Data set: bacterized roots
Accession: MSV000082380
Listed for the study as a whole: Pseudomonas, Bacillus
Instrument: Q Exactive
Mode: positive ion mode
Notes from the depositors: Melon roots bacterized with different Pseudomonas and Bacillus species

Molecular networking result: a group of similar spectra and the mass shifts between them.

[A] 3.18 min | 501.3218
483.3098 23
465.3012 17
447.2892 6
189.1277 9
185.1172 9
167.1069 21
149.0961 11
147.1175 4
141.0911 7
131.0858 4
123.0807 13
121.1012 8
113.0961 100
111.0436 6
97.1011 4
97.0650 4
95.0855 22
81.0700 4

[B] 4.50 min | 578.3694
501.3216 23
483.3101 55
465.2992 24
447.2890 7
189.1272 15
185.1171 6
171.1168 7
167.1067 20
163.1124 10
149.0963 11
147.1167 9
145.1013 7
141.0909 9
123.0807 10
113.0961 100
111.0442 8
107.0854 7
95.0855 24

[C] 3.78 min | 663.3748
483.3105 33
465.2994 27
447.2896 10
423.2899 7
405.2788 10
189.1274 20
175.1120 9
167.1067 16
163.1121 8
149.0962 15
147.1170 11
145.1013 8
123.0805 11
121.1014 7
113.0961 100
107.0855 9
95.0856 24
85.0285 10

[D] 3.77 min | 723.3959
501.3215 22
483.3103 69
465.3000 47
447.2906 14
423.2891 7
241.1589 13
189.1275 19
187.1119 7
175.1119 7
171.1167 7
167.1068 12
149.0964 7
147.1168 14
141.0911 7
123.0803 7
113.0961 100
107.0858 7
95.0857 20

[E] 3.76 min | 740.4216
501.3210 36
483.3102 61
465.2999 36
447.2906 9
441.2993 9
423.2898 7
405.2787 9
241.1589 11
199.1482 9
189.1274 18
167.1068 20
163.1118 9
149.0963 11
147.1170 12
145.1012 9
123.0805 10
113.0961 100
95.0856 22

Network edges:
B to E: +162.0521, +C6H10O5
A to B: +77.0476, +C2H7NO2
D to E: +17.0257, +H3N
C to E: +77.0468, +C2H7NO2

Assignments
B: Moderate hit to Dihydrocucurbitacin b, CC(=O)OC(C)(C)CCC(=O)C(C)(O)C1C(O)CC2(C)C3CC=C4C(CC(O)C(=O)C4(C)C)C3(C)C(=O)CC12C; C32H48O8 as [M+NH4]+. The formula is firmer than the structure. Class: Steroids and steroid derivatives.
E: C38H62NO13+; most likely C38H58O13 as [M+NH4]+. No structure assigned. Likely class: Steroids and steroid derivatives. Estimated probability 0.99.
A: Level 3: related to the [M+H-H2O]+ ion of Cucurbitacin IIb, CC(C)(O)CCC(=O)C(C)(O)C1C(O)CC2(C)C3CC=C4C(CC(O)C(O)C4(C)C)C3(C)C(=O)CC12C, with -H2 (-2.0157 Da). Ion formula C30H45O6+. The scaffold is a hypothesis.
D: Assigned ions: 501.3215 C30H45O6+, 483.3103 C30H43O5+, 465.3000 C30H41O4+, 189.1275 C13H17O+, 113.0961 C7H13O+, 95.0857 C7H11+. C38H59O13+; most likely C38H58O13 as [M+H]+. No structure assigned. Likely class: Steroids and steroid derivatives. Estimated probability 0.88.
C: The ion is C36H55O11+. Likely class: Steroids and steroid derivatives.
